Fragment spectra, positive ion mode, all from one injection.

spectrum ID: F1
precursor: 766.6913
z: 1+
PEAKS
81.0700 <29.7> = C6H9+
95.0856 <42.1> = C7H11+
467.4098 <99.2> = C29H55O4+
521.4564 <100.0> = C33H61O4+
549.4879 <85.7> = C35H65O4+
[M+NH4]+ of TG 44:1, C47H88O6 (rule-based lipid annotation). Only the total of carbons and double bonds is known.

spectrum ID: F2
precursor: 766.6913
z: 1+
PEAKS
81.0699 <31.5> = C6H9+
95.0855 <46.7> = C7H11+
467.4092 <100.0> = C29H55O4+
521.4561 <92.5> = C33H61O4+
549.4873 <83.2> = C35H65O4+
Level 3: TG 44:1 | C47H88O6 | [M+NH4]+.

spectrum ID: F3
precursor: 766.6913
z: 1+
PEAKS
81.0699 <26.9> = C6H9+
95.0855 <38.5> = C7H11+
467.4097 <100.0> = C29H55O4+
521.4562 <97.3> = C33H61O4+
549.4875 <78.5> = C35H65O4+
Lipid: TG 44:1 (C47H88O6, [M+NH4]+). Sum composition; the individual chains are not resolved.

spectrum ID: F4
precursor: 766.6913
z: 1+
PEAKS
95.0855 <37.6> = C7H11+
467.4097 <97.2> = C29H55O4+
521.4564 <100.0> = C33H61O4+
549.4878 <86.2> = C35H65O4+
C47H92NO6+; most likely C47H88O6 as [M+NH4]+. No structure assigned. Class: Glycerolipids. Confidence 1.00.

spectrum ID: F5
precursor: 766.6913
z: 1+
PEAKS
95.0855 <36.8> = C7H11+
467.4095 <100.0> = C29H55O4+
521.4562 <86.3> = C33H61O4+
549.4877 <71.4> = C35H65O4+
C47H92NO6+; most likely C47H88O6 as [M+NH4]+. No structure assigned. Class: Glycerolipids. Confidence 1.00.

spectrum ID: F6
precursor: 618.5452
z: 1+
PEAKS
82.0652 <10.1> = C5H8N+
94.0651 <13.5> = C6H8N+
288.2322 <19.6> = C19H30NO+
582.5240 <22.2> = C39H68NO2+
600.5348 <100.0> = C39H70NO3+
C39H72NO4+; most likely C39H71NO4 as [M+H]+. No structure assigned. Confidence 0.88.

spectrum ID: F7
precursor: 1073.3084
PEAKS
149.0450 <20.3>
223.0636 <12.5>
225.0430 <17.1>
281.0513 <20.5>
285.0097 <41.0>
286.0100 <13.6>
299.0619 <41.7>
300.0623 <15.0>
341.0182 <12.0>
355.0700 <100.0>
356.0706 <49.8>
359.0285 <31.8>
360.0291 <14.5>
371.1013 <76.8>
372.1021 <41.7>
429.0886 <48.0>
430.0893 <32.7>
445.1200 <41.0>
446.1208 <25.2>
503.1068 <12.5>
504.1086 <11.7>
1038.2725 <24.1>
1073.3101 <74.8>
No annotation.

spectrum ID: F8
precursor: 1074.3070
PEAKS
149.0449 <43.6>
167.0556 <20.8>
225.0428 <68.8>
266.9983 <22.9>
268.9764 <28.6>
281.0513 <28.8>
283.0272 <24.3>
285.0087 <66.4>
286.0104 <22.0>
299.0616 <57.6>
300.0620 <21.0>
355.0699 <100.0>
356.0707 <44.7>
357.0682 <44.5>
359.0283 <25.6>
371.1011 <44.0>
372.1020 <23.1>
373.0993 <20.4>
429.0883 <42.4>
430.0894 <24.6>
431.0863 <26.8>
Unassigned.

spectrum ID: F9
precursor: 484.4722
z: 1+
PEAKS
60.0444 <10.7> = C2H6NO+
200.2009 <13.9> = C12H26NO+
266.2843 <13.1> = C18H36N+
284.2949 <21.6> = C18H38NO+
466.4614 <100.0> = C30H60NO2+
467.4653 <7.3>
484.4725 <85.7> = C30H62NO3+ (precursor)
Tentative: Cer 30:0;O2 (C30H61NO3, [M+H]+). Sum composition; the individual chains are not resolved. Compound class: ceramide.

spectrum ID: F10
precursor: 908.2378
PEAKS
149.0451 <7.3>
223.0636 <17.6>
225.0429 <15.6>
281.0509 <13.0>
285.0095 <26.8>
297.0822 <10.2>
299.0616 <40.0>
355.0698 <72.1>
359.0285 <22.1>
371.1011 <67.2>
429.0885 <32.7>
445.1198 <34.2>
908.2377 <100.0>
Not annotated.

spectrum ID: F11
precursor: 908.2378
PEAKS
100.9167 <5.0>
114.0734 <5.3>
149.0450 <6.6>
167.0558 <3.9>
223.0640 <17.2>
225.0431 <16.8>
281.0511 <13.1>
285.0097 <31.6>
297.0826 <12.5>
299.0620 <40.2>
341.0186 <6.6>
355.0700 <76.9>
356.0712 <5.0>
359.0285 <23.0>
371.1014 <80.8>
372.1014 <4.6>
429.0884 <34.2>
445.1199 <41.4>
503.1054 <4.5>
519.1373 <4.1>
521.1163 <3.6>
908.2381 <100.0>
No confident match or formula.

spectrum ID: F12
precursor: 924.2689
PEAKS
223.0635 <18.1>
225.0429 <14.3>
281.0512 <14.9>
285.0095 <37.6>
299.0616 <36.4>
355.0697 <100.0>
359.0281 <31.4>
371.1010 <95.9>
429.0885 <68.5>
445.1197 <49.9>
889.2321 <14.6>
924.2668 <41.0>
No annotation.

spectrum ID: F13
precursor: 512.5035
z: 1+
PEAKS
54.9439 <4.0>
56.9452 <4.8>
60.0445 <8.6>
81.0699 <4.2>
95.0855 <4.9> = C7H11+
228.2324 <15.2> = C14H30NO+
266.2844 <12.8> = C18H36N+
284.2949 <22.5> = C18H38NO+
302.3053 <5.4> = C18H40NO2+
476.4814 <4.1> = C32H62NO+
494.4930 <88.5> = C32H64NO2+
495.4965 <6.9>
512.5037 <100.0> = C32H66NO3+ (precursor)
Cer 32:0;O2, C32H65NO3, [M+H]+ (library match). Sum composition; the individual chains are not resolved. Belongs to ceramide.

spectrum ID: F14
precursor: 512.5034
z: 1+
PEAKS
57.0699 <9.1> = C4H9+
60.0444 <19.6> = C2H6NO+
67.0543 <12.2> = C5H7+
69.0698 <9.6> = C5H9+
70.0652 <11.0> = C4H8N+
81.0699 <13.0> = C6H9+
95.0855 <14.2> = C7H11+
228.2323 <16.0> = C14H30NO+
266.2842 <14.0> = C18H36N+
284.2948 <20.6> = C18H38NO+
494.4930 <100.0> = C32H64NO2+
512.5033 <17.4> = C32H66NO3+ (precursor)
Ion formula C32H66NO3+; adduct and structure open. Class: Sphingolipids. Confidence 1.00.

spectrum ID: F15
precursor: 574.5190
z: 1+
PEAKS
255.2102 <16.6> = C19H27+
272.2375 <17.2> = C19H30N+
273.2217 <23.4> = C19H29O+
284.2952 <13.0> = C18H38NO+
290.2480 <9.6> = C19H32NO+
538.4967 <9.2> = C37H64NO+
556.5084 <100.0> = C37H66NO2+
574.5200 <14.9> = C37H68NO3+ (precursor)
Ion formula C37H68NO3+; adduct and structure open. Confidence 1.00.

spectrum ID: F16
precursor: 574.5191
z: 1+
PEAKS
93.0698 <8.4> = C7H9+
255.2104 <16.8> = C19H27+
272.2374 <13.9> = C19H30N+
273.2207 <19.4> = C19H29O+
284.2946 <10.4> = C18H38NO+
290.2470 <10.8> = C19H32NO+
538.4975 <8.5> = C37H64NO+
556.5085 <100.0> = C37H66NO2+
574.5206 <16.4> = C37H68NO3+ (precursor)
Ion formula C37H68NO3+; adduct and structure open. Confidence 1.00.

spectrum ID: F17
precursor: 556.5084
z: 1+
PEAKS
60.0444 <35.1> = C2H6NO+
67.0543 <18.5> = C5H7+
79.0542 <19.2> = C6H7+
81.0699 <24.0> = C6H9+
91.0542 <20.5> = C7H7+
93.0699 <36.9> = C7H9+
95.0855 <21.3> = C7H11+
105.0699 <25.3> = C8H9+
107.0855 <23.3> = C8H11+
117.0698 <11.5> = C9H9+
119.0855 <11.6> = C9H11+
131.0855 <19.9> = C10H11+
133.1012 <11.9> = C10H13+
143.0856 <17.9> = C11H11+
145.1012 <20.3> = C11H13+
157.1013 <12.8> = C12H13+
159.1169 <11.2> = C12H15+
171.1168 <11.5> = C13H15+
255.2107 <29.8> = C19H27+
272.2372 <23.4> = C19H30N+
273.2211 <37.6> = C19H29O+
284.2948 <16.4> = C18H38NO+
290.2479 <18.9> = C19H32NO+
538.4983 <11.6> = C37H64NO+
556.5087 <100.0> = C37H66NO2+ (precursor)
Ion formula probably C37H66NO2+. Confidence 0.55.

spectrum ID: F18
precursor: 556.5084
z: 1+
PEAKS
60.0444 <38.4> = C2H6NO+
81.0699 <26.9> = C6H9+
93.0699 <43.1> = C7H9+
95.0855 <24.4> = C7H11+
105.0699 <28.2> = C8H9+
107.0855 <26.6> = C8H11+
131.0855 <23.8> = C10H11+
255.2107 <30.1> = C19H27+
272.2375 <25.4> = C19H30N+
273.2212 <35.3> = C19H29O+
556.5089 <100.0> = C37H66NO2+ (precursor)
Ion formula C37H66NO2+; adduct and structure open. Confidence 0.95.
